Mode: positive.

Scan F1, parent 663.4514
Intense (above 30% of base peak): 495.2630 [C30H40O4P+] 551.3245 [C34H48O4P+] 607.3883 [C38H56O4P+ (C4H8 lost)] 663.4506 [C42H64O4P+ (precursor)] | Moderate (10-30%): 439.1997 [C26H32O4P+] | Faint (below 10%): 327.0768 383.1389 [C22H24O4P+]
Putatively Tris(2,4-di-tert-butylphenyl)phosphate (C42H63O4P, [M+H]+): CC(C)(C)c1ccc(OP(=O)(Oc2ccc(C(C)(C)C)cc2C(C)(C)C)Oc2ccc(C(C)(C)C)cc2C(C)(C)C)c(C(C)(C)C)c1. Observed at 462 s.

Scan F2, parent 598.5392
Intense (above 30% of base peak): 563.5020 [C36H67O4+ (H2O + NH3 lost)] | Moderate (10-30%): 313.2747 [C19H37O3+] 598.5436 [C36H72NO5+ (precursor)] | Faint (below 10%): 95.0879 239.2405 299.2538 325.2768 327.2917 339.2780 353.3074 581.5086
C36H72NO5+; most likely C36H68O5 as [M+NH4]+. No structure assigned. Observed at 467 s.

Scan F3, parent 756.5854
Intense (above 30% of base peak): 337.2727 [C21H37O3+] 756.5884 [C43H83NO7P+ (precursor)] | Moderate (10-30%): 420.3190 615.5685 [C41H75O3+] | Faint (below 10%): 322.3462 335.3268 365.3051 [C23H41O3+] 367.3198 392.2926 460.2825 [C23H43NO6P+] 494.3554 738.5849 754.1931
Composition C43H83NO7P+; not identified further. Class: Glycerophospholipids. Observed at 468 s.

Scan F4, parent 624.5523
Intense (above 30% of base peak): 325.2730 [C20H37O3+] 339.2867 [C21H39O3+] 589.5146 [C38H69O4+ (H2O + NH3 lost)] 624.5532 [C38H74NO5+ (precursor)] | Moderate (10-30%): 327.2895 [C20H39O3+] 337.2730 [C21H37O3+] | Faint (below 10%): 607.5215
diacylglycerol; DG 35:2; C38H70O5; [M+NH4]+. Observed at 471 s.

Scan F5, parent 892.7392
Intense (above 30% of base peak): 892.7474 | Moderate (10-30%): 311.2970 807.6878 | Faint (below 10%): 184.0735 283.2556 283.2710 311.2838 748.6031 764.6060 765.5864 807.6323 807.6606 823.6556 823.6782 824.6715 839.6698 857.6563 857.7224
No annotation. Observed at 473 s.

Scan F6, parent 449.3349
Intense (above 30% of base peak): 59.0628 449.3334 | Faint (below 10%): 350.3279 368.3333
No annotation. Observed at 474 s.

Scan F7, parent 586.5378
Intense (above 30% of base peak): 313.2731 [C19H37O3+] 551.5011 [C35H67O4+ (H2O + NH3 lost)] | Moderate (10-30%): 586.5377 [C35H72NO5+ (precursor)] | Faint (below 10%): 569.5115 [C35H69O5+ (NH3 lost)]
Lipid: DG 16:0_16:0 (C35H68O5, [M+NH4]+). Branching and the place of the chain on the backbone are not determined. Observed at 475 s.

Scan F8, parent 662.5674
Intense (above 30% of base peak): 313.2718 [C19H37O3+] 627.5342 [C41H71O4+ (H2O + NH3 lost)] 645.5410 [C41H73O5+ (NH3 lost)] 662.5676 [C41H76NO5+ (precursor)] | Moderate (10-30%): 339.2889 [C21H39O3+] 363.2897 [C23H39O3+] 389.3008 | Faint (below 10%): 265.2529 289.2531 [C20H33O+] 297.2535 315.2646 337.2810 660.4572
Fragments are those of a diacylglycerol. Mass fits DG 38:4, C41H72O5, as [M+NH4]+. Observed at 475 s.

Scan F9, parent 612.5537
Intense (above 30% of base peak): 313.2728 [C19H37O3+] 339.2885 [C21H39O3+] 577.5162 [C37H69O4+ (H2O + NH3 lost)] | Moderate (10-30%): 595.5267 [C37H71O5+ (NH3 lost)] 612.5524 [C37H74NO5+ (precursor)]
Head-group and chain ions give diacylglycerol: DG 16:0_18:1, C37H70O5, [M+NH4]+. Chain lengths come from the fragments; sn-positions and double-bond positions are open. Observed at 480 s.

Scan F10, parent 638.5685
Intense (above 30% of base peak): 339.2888 [C21H39O3+] 603.5333 [C39H71O4+ (H2O + NH3 lost)] 638.5693 [C39H76NO5+ (precursor)] | Moderate (10-30%): 621.5428 [C39H73O5+ (NH3 lost)]
Head-group and chain ions give diacylglycerol: DG 18:1_18:1, C39H72O5, [M+NH4]+. Chain lengths come from the fragments; sn-positions and double-bond positions are open. Observed at 484 s.

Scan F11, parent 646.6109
Intense (above 30% of base peak): 628.5986 [C42H78NO2+ (H2O lost)] | Moderate (10-30%): 262.2518 [C18H32N+] 264.2674 [C18H34N+] 610.5901 [C42H76NO+ (2 H2O lost)] 646.6074 [C42H80NO3+ (precursor)] | Faint (below 10%): 280.2608 282.2773 629.5453
C42H80NO3+; most likely C42H79NO3 as [M+H]+. No structure assigned. Observed at 489 s.

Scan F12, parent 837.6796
Intense (above 30% of base peak): 837.6771 [C47H95N2NaO6P+ (precursor)] | Moderate (10-30%): 654.6104 778.6039 [C44H86NNaO6P+ (C3H9N lost)]
Lipid SM 42:1;O2 (C47H95N2O6P, [M+Na]+); chains and positions are not fixed. Observed at 491 s.

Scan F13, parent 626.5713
Intense (above 30% of base peak): 591.5328 [C38H71O4+ (H2O + NH3 lost)] | Moderate (10-30%): 313.2725 [C19H37O3+] 353.3030 [C22H41O3+] 626.5690 [C38H76NO5+ (precursor)] | Faint (below 10%): 325.2685 327.2891 [C20H39O3+] 339.2885 [C21H39O3+] 341.3037 [C21H41O3+] 609.5494
C38H76NO5+; most likely C38H72O5 as [M+NH4]+. No structure assigned. Observed at 498 s.

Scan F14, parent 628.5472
Intense (above 30% of base peak): 355.2834 [C21H39O4+] 383.3143 [C23H43O4+] 411.3446 [C25H47O4+] 467.4070 [C29H55O4+] 628.5490 [C37H74NO6+ (precursor)] | Moderate (10-30%): 439.3781 [C27H51O4+] | Faint (below 10%): 211.2072 495.4406 [C31H59O4+] 523.4678 [C33H63O4+] 551.4998 [C35H67O4+ (C2H7NO2 lost)] 593.5348
[M+NH4]+ of TG 34:0, C37H70O6 (rule-based lipid annotation). Observed at 500 s.

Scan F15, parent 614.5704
Intense (above 30% of base peak): 579.5322 [C37H71O4+ (H2O + NH3 lost)] | Moderate (10-30%): 313.2725 [C19H37O3+] 341.3036 [C21H41O3+] 614.5672 [C37H76NO5+ (precursor)] | Faint (below 10%): 327.2882 [C20H39O3+] 597.5416 [C37H73O5+ (NH3 lost)]
Lipid: DG 16:0_18:0 (C37H72O5, [M+NH4]+). The spectrum gives chain length, not branching or attachment site. Observed at 506 s.

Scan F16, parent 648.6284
Intense (above 30% of base peak): 264.2682 [C18H34N+] 630.6166 [C42H80NO2+ (H2O lost)] | Moderate (10-30%): 612.6059 [C42H78NO+ (2 H2O lost)] 648.6269 [C42H82NO3+ (precursor)] | Faint (below 10%): 252.2670 [C17H34N+] 282.2784 [C18H36NO+]
ceramide; Cer 18:1;O2/24:1; C42H81NO3; [M+H]+. Observed at 509 s.

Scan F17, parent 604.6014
Intense (above 30% of base peak): 264.2672 [C18H34N+] 604.5999 [C40H78NO2+ (precursor)] | Faint (below 10%): 236.2389 250.2519 252.2667 [C17H34N+] 282.2790 [C18H36NO+] 574.5836 586.5885 [C40H76NO+ (H2O lost)]
Composition C40H78NO2+; not identified further. Class: Sphingolipids. Observed at 510 s.

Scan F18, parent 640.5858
Intense (above 30% of base peak): 341.3049 [C21H41O3+] 605.5488 [C39H73O4+ (H2O + NH3 lost)] 640.5840 [C39H78NO5+ (precursor)] | Moderate (10-30%): 339.2888 [C21H39O3+] | Faint (below 10%): 623.5635
Level 3: DG 18:0_18:1 | C39H74O5 | [M+NH4]+. Observed at 510 s.

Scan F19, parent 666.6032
Intense (above 30% of base peak): 631.5643 [C41H75O4+ (H2O + NH3 lost)] 666.6010 [C41H80NO5+ (precursor)] | Moderate (10-30%): 341.3020 365.3035 [C23H41O3+] | Faint (below 10%): 337.2705 339.2876 [C21H39O3+] 367.3210 [C23H43O3+] 369.3351 [C23H45O3+] 649.5657
C41H80NO5+; most likely C41H76O5 as [M+NH4]+. No structure assigned. Class: Glycerolipids. Observed at 515 s.

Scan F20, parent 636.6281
Intense (above 30% of base peak): 264.2680 [C18H34N+] 618.6157 [C41H80NO2+ (H2O lost)] | Moderate (10-30%): 600.6052 [C41H78NO+ (2 H2O lost)] 636.6234 [C41H82NO3+ (precursor)] | Faint (below 10%): 252.2674 282.2784 [C18H36NO+]
[M+H]+ of Cer 18:1;O2/23:0, C41H81NO3 (rule-based lipid annotation). Double-bond positions are not determined. Observed at 522 s.

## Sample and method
Organism or sample type: Homo sapiens
Sample metadata: material: plasma
Title: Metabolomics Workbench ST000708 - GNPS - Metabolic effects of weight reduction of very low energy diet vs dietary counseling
